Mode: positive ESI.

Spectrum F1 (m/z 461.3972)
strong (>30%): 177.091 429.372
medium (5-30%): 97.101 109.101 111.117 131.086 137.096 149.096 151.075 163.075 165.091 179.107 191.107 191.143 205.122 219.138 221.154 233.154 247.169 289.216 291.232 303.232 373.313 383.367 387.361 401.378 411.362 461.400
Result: Likely formula C30H52O3 ([M+H]+, ion C30H53O3+). Confidence 0.93. Retention 45.2 min.
Peak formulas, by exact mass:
m/z 461.400 precursor
m/z 429.372 C29H49O2+ (CH4O lost)
m/z 411.362 C29H47O+ (CH6O2 lost)
m/z 401.378 C28H49O+ (C2H4O2 lost)
m/z 387.361 C27H47O+ (C3H6O2 lost)
m/z 383.367 C28H47+ (C2H6O3 lost)
m/z 303.232 C20H31O2+
m/z 291.232 C19H31O2+
m/z 289.216 C19H29O2+
m/z 247.169 C16H23O2+
m/z 233.154 C15H21O2+
m/z 221.154 C14H21O2+
m/z 219.138 C14H19O2+
m/z 205.122 C13H17O2+
m/z 191.143 C13H19O+
m/z 191.107 C12H15O2+
m/z 179.107 C11H15O2+
m/z 177.091 C11H13O2+
m/z 165.091 C10H13O2+
m/z 163.075 C10H11O2+
m/z 151.075 C9H11O2+
m/z 149.096 C10H13O+
m/z 137.096 C9H13O+
m/z 131.086 C10H11+
m/z 111.117 C8H15+
m/z 109.101 C8H13+
m/z 97.101 C7H13+
Candidates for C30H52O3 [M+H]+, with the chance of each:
COC12OC(C)(CCCC(C)CCCC(C)CCCC(C)C)CCC1=C(C)C(=O)C(C)=C2C (0.14)
COC(C)(CCCC(C)CCCC(C)CCCC(C)C)CCC1=C(C)C(=O)C(C)=C(C)C1=O (0.08)
C=C1C(C)=C(C)C2(C(C)=O)OC(C)(CCCC(C)CCCC(C)CCCC(C)C)CCC12O (0.03)
COCc1c(C)c2c(c(C)c1O)CCC(C)(CCCC(C)CCCC(C)CCCC(C)C)O2 (0.03)
other (0.72)

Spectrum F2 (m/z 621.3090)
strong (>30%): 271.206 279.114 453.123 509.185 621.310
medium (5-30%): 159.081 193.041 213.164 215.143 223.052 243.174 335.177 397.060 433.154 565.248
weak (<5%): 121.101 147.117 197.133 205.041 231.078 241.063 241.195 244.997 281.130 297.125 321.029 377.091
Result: Likely formula C33H50O7P2 ([M+H]+, ion C33H51O7P2+). Confidence 0.96. Retention 36.5 min.
Peak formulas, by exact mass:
m/z 621.310 precursor
m/z 565.248 C29H43O7P2+ (C4H8 lost)
m/z 509.185 C25H35O7P2+
m/z 453.123 C21H27O7P2+
m/z 433.154 C19H31O7P2+
m/z 397.060 C17H19O7P2+
m/z 377.091 C15H23O7P2+
m/z 335.177 C19H28O3P+
m/z 297.125 C15H22O4P+
m/z 279.114 C15H20O3P+
m/z 271.206 C19H27O+
m/z 243.174 C17H23O+
m/z 241.195 C18H25+
m/z 223.052 C11H12O3P+
m/z 215.143 C15H19O+
m/z 213.164 C16H21+
m/z 159.081 C11H11O+
Candidates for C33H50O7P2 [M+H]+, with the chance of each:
CC(C)(C)c1ccc(OP2OCC3(CO2)COP(=O)(Oc2ccc(C(C)(C)C)cc2C(C)(C)C)OC3)c(C(C)(C)C)c1 (0.30)
CC(C)(C)c1ccc(OP2(=O)OCC3(CO2)COP(=O)(c2ccc(C(C)(C)C)cc2C(C)(C)C)OC3)c(C(C)(C)C)c1 (in silico) (0.04)
other (0.66)

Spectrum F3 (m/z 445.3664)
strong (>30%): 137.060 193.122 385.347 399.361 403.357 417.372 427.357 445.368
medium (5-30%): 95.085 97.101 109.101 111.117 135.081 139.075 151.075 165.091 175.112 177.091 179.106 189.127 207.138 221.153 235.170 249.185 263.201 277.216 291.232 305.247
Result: The ion is C29H49O3+. Class: Prenol lipids. Confidence 0.97. Retention 39.8 min.
Peak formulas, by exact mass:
m/z 445.368 precursor
m/z 427.357 C29H47O2+ (H2O lost)
m/z 417.372 C28H49O2+ (CO lost)
m/z 403.357 C27H47O2+ (C2H2O lost)
m/z 399.361 C28H47O+ (CH2O2 lost)
m/z 385.347 C27H45O+ (C2H4O2 lost)
m/z 305.247 C20H33O2+
m/z 291.232 C19H31O2+
m/z 277.216 C18H29O2+
m/z 263.201 C17H27O2+
m/z 249.185 C16H25O2+
m/z 235.170 C15H23O2+
m/z 221.153 C14H21O2+
m/z 207.138 C13H19O2+
m/z 193.122 C12H17O2+
m/z 189.127 C13H17O+
m/z 179.106 C11H15O2+
m/z 177.091 C11H13O2+
m/z 175.112 C12H15O+
m/z 165.091 C10H13O2+
m/z 151.075 C9H11O2+
m/z 139.075 C8H11O2+
m/z 137.060 C8H9O2+
m/z 135.081 C9H11O+
m/z 111.117 C8H15+
m/z 109.101 C8H13+
m/z 97.101 C7H13+
m/z 95.085 C7H11+

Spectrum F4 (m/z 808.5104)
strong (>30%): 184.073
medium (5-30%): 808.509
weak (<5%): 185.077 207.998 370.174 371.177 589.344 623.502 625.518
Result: Lipid PS 38:6 (C44H74NO10P, [M+H]+); chains and positions are not fixed. Confidence 0.93. Retention 45.4 min.
Peak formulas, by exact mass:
m/z 808.509 precursor
m/z 184.073 C5H15NO4P+

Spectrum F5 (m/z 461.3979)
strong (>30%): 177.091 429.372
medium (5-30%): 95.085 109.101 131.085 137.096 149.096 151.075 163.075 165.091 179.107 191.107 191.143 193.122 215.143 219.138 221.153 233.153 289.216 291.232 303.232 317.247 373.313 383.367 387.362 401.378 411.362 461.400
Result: Likely formula C30H52O3 ([M+H]+, ion C30H53O3+). Class: Prenol lipids. Confidence 0.93. Retention 41.8 min.
Peak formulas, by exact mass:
m/z 461.400 precursor
m/z 429.372 C29H49O2+ (CH4O lost)
m/z 411.362 C29H47O+ (CH6O2 lost)
m/z 401.378 C28H49O+ (C2H4O2 lost)
m/z 387.362 C27H47O+ (C3H6O2 lost)
m/z 383.367 C28H47+ (C2H6O3 lost)
m/z 317.247 C21H33O2+
m/z 303.232 C20H31O2+
m/z 291.232 C19H31O2+
m/z 289.216 C19H29O2+
m/z 233.153 C15H21O2+
m/z 221.153 C14H21O2+
m/z 219.138 C14H19O2+
m/z 215.143 C15H19O+
m/z 193.122 C12H17O2+
m/z 191.143 C13H19O+
m/z 191.107 C12H15O2+
m/z 179.107 C11H15O2+
m/z 177.091 C11H13O2+
m/z 165.091 C10H13O2+
m/z 163.075 C10H11O2+
m/z 151.075 C9H11O2+
m/z 149.096 C10H13O+
m/z 137.096 C9H13O+
m/z 131.085 C10H11+
m/z 109.101 C8H13+
m/z 95.085 C7H11+
Candidates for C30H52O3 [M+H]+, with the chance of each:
COC12OC(C)(CCCC(C)CCCC(C)CCCC(C)C)CCC1=C(C)C(=O)C(C)=C2C (0.14)
COC(C)(CCCC(C)CCCC(C)CCCC(C)C)CCC1=C(C)C(=O)C(C)=C(C)C1=O (0.08)
C=C1C(C)=C(C)C2(C(C)=O)OC(C)(CCCC(C)CCCC(C)CCCC(C)C)CCC12O (0.03)
COCc1c(C)c2c(c(C)c1O)CCC(C)(CCCC(C)CCCC(C)CCCC(C)C)O2 (0.03)
other (0.72)

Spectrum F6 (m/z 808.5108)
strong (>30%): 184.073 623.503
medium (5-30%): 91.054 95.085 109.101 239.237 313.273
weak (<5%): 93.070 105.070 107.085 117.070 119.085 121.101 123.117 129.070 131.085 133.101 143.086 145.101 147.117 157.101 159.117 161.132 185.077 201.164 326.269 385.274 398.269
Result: [M+H]+ of PS 38:6, C44H74NO10P (rule-based lipid annotation). Retention 44.2 min.
Peak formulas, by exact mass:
m/z 385.274 C25H37O3+
m/z 313.273 C19H37O3+
m/z 239.237 C16H31O+
m/z 145.101 C11H13+
m/z 131.085 C10H11+
m/z 119.085 C9H11+
m/z 109.101 C8H13+
m/z 95.085 C7H11+
m/z 93.070 C7H9+
m/z 91.054 C7H7+

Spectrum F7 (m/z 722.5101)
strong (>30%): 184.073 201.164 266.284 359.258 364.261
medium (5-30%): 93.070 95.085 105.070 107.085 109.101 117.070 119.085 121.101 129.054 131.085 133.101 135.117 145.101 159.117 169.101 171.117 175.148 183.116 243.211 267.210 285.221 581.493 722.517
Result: The ion is C41H73NO7P+. Class: Glycerophospholipids. Confidence 0.99. Retention 41.9 min.
Peak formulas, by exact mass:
m/z 722.517 precursor
m/z 581.493 C39H65O3+
m/z 364.261 C18H39NO4P+
m/z 359.258 C23H35O3+
m/z 285.221 C20H29O+
m/z 267.210 C20H27+
m/z 266.284 C18H36N+
m/z 243.211 C18H27+
m/z 201.164 C15H21+
m/z 184.073 C5H15NO4P+
m/z 183.116 C14H15+
m/z 175.148 C13H19+
m/z 171.117 C13H15+
m/z 169.101 C13H13+
m/z 159.117 C12H15+
m/z 145.101 C11H13+
m/z 135.117 C10H15+
m/z 133.101 C10H13+
m/z 131.085 C10H11+
m/z 129.054 C6H9O3+
m/z 121.101 C9H13+
m/z 119.085 C9H11+
m/z 117.070 C9H9+
m/z 109.101 C8H13+
m/z 107.085 C8H11+
m/z 105.070 C8H9+
m/z 95.085 C7H11+
m/z 93.070 C7H9+

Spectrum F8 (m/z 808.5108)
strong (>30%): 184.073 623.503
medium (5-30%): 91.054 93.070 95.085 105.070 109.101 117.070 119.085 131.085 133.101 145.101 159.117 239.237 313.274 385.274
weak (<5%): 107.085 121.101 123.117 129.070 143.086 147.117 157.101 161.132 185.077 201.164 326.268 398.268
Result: phosphatidylserine; PS 38:6; C44H74NO10P; [M+H]+. Sum composition; the individual chains are not resolved. Retention 43.1 min.
Peak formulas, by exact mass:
m/z 398.268 C25H36NO3+
m/z 385.274 C25H37O3+
m/z 326.268 C19H36NO3+
m/z 313.274 C19H37O3+
m/z 239.237 C16H31O+
m/z 159.117 C12H15+
m/z 145.101 C11H13+
m/z 133.101 C10H13+
m/z 131.085 C10H11+
m/z 121.101 C9H13+
m/z 119.085 C9H11+
m/z 117.070 C9H9+
m/z 109.101 C8H13+
m/z 107.085 C8H11+
m/z 105.070 C8H9+
m/z 95.085 C7H11+
m/z 93.070 C7H9+
m/z 91.054 C7H7+

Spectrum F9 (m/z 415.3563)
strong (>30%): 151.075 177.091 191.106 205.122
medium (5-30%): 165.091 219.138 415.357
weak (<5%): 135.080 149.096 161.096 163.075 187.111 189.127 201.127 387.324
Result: The ion is C28H47O2+. Confidence 0.99. Retention 41.3 min.
Peak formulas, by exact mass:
m/z 415.357 precursor
m/z 219.138 C14H19O2+
m/z 205.122 C13H17O2+
m/z 191.106 C12H15O2+
m/z 177.091 C11H13O2+
m/z 165.091 C10H13O2+
m/z 151.075 C9H11O2+

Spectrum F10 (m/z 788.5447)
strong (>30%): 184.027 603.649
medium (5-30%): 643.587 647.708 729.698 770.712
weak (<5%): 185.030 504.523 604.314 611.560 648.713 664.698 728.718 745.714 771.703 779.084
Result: No annotation. Retention 37.0 min.

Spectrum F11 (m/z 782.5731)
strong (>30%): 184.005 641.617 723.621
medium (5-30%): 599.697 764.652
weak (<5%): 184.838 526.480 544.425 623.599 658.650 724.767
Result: Unassigned. Retention 36.3 min.

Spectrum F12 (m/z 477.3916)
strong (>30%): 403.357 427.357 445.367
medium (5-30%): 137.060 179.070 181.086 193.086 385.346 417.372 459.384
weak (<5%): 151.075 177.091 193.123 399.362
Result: Likely formula C30H52O4 ([M+H]+, ion C30H53O4+). Confidence 0.83. Retention 40.8 min.
Peak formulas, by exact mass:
m/z 459.384 C30H51O3+ (H2O lost)
m/z 445.367 C29H49O3+ (CH4O lost)
m/z 427.357 C29H47O2+ (CH6O2 lost)
m/z 417.372 C28H49O2+ (C2H4O2 lost)
m/z 403.357 C27H47O2+ (C3H6O2 lost)
m/z 385.346 C27H45O+ (C3H8O3 lost)
m/z 193.086 C11H13O3+
m/z 181.086 C10H13O3+
m/z 179.070 C10H11O3+
m/z 137.060 C8H9O2+

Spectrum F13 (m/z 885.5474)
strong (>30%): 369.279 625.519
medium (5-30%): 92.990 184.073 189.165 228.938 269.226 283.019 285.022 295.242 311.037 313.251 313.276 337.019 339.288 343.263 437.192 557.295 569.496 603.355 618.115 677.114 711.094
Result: Likely formula C47H81O13P ([M+H]+, ion C47H82O13P+). Confidence 0.96. Retention 43.3 min.
Peak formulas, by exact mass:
m/z 603.355 C34H51O9+
m/z 369.279 C25H37O2+
m/z 343.263 C23H35O2+
m/z 339.288 C21H39O3+
m/z 313.251 C22H33O+
m/z 311.037 C6H16O12P+
m/z 295.242 C22H31+
m/z 285.022 C4H14O12P+
m/z 269.226 C20H29+
m/z 228.938 C3H2O10P+
m/z 184.073 C9H12O4+•

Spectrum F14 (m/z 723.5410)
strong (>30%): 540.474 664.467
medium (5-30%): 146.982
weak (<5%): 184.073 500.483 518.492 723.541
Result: Lipid SM 34:2;O2 (C39H77N2O6P, [M+Na]+); chains and positions are not fixed. Confidence 0.99. Retention 46.1 min.
Peak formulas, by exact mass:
m/z 723.541 precursor
m/z 664.467 C36H68NNaO6P+ (C3H9N lost)
m/z 146.982 C2H5NaO4P+

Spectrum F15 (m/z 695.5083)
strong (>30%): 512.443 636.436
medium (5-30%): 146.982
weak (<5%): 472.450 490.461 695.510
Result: Lipid SM 32:2;O2 (C37H73N2O6P, [M+Na]+); chains and positions are not fixed. Confidence 0.91. Retention 38.0 min.
Peak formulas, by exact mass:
m/z 695.510 precursor
m/z 636.436 C34H64NNaO6P+ (C3H9N lost)
m/z 512.443 C32H59NNaO2+
m/z 146.982 C2H5NaO4P+

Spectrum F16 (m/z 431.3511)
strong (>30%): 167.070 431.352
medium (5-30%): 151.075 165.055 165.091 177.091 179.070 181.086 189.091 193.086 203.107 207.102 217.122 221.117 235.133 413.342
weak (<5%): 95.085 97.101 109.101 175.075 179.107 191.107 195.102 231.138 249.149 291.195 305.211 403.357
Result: The ion is C28H47O3+. Confidence 0.99. Retention 45.7 min.
Peak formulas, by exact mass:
m/z 431.352 precursor
m/z 413.342 C28H45O2+ (H2O lost)
m/z 235.133 C14H19O3+
m/z 221.117 C13H17O3+
m/z 217.122 C14H17O2+
m/z 207.102 C12H15O3+
m/z 203.107 C13H15O2+
m/z 193.086 C11H13O3+
m/z 189.091 C12H13O2+
m/z 181.086 C10H13O3+
m/z 179.070 C10H11O3+
m/z 177.091 C11H13O2+
m/z 167.070 C9H11O3+
m/z 165.091 C10H13O2+
m/z 165.055 C9H9O3+
m/z 151.075 C9H11O2+

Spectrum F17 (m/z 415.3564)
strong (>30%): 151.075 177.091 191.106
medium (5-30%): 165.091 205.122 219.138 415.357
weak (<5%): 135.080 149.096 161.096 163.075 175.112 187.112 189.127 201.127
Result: The ion is C28H47O2+. Confidence 0.99. Retention 42.4 min.
Peak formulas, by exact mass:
m/z 415.357 precursor
m/z 219.138 C14H19O2+
m/z 205.122 C13H17O2+
m/z 191.106 C12H15O2+
m/z 177.091 C11H13O2+
m/z 165.091 C10H13O2+
m/z 151.075 C9H11O2+

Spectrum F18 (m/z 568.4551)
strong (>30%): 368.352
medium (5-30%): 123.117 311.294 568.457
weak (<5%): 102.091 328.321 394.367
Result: Tentative composition C33H62NO6+. Confidence 0.85. Retention 42.7 min.
Peak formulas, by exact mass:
m/z 568.457 precursor
m/z 394.367 C25H48NO2+
m/z 368.352 C23H46NO2+
m/z 311.294 C20H39O2+
m/z 123.117 C9H15+

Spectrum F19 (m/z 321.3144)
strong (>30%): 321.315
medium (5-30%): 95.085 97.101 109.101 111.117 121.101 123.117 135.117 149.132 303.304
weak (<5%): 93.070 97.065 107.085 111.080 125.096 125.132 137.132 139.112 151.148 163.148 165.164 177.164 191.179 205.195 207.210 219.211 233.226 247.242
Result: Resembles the [M+H-H2O]+ spectrum of Lactobacillic acid (CCCCCCC1CC1CCCCCCCCCC(=O)O, m/z 279.2682); the precursor differs by +C3H6. 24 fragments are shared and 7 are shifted. Ion formula C22H41O+. Retention 37.2 min.
Peak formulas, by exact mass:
m/z 321.315 precursor
m/z 303.304 C22H39+ (H2O lost)
m/z 247.242 C18H31+ (C4H10O lost)
m/z 233.226 C17H29+ (C5H12O lost)
m/z 219.211 C16H27+
m/z 207.210 C15H27+
m/z 205.195 C15H25+
m/z 191.179 C14H23+
m/z 177.164 C13H21+
m/z 165.164 C12H21+
m/z 163.148 C12H19+
m/z 151.148 C11H19+
m/z 149.132 C11H17+
m/z 139.112 C9H15O+
m/z 137.132 C10H17+
m/z 135.117 C10H15+
m/z 125.132 C9H17+
m/z 125.096 C8H13O+
m/z 123.117 C9H15+
m/z 121.101 C9H13+
m/z 111.117 C8H15+
m/z 111.080 C7H11O+
m/z 109.101 C8H13+
m/z 107.085 C8H11+
m/z 97.101 C7H13+
m/z 97.065 C6H9O+
m/z 95.085 C7H11+
m/z 93.070 C7H9+

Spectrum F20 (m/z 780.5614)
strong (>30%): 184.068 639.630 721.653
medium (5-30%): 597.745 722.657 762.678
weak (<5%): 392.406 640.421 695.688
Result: Not annotated. Retention 39.6 min.

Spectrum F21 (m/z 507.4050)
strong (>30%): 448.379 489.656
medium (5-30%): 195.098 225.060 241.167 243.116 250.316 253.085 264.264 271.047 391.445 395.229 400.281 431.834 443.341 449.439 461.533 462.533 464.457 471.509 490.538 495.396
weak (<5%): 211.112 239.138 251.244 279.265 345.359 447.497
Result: Unknown. Retention 45.9 min.

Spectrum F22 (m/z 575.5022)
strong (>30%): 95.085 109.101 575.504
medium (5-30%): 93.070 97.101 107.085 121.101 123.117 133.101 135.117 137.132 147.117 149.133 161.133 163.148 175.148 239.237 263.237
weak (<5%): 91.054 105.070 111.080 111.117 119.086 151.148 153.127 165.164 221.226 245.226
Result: The ion is C37H67O4+. Class: Glycerolipids. Confidence 0.99. Retention 45.5 min.
Peak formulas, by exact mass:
m/z 575.504 precursor
m/z 263.237 C18H31O+
m/z 245.226 C18H29+
m/z 239.237 C16H31O+
m/z 221.226 C16H29+
m/z 175.148 C13H19+
m/z 165.164 C12H21+
m/z 163.148 C12H19+
m/z 161.133 C12H17+
m/z 153.127 C10H17O+
m/z 151.148 C11H19+
m/z 149.133 C11H17+
m/z 147.117 C11H15+
m/z 137.132 C10H17+
m/z 135.117 C10H15+
m/z 133.101 C10H13+
m/z 123.117 C9H15+
m/z 121.101 C9H13+
m/z 119.086 C9H11+
m/z 111.117 C8H15+
m/z 111.080 C7H11O+
m/z 109.101 C8H13+
m/z 107.085 C8H11+
m/z 105.070 C8H9+
m/z 97.101 C7H13+
m/z 95.085 C7H11+
m/z 93.070 C7H9+
m/z 91.054 C7H7+

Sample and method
Organism: Papio anubis
Mass spectrometer: LTQ Orbitrap Velos (Thermo Scientific)
Material: fetal cardiac tissue
Project: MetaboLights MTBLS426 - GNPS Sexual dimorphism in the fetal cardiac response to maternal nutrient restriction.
Keywords: Papio anubis
Accession: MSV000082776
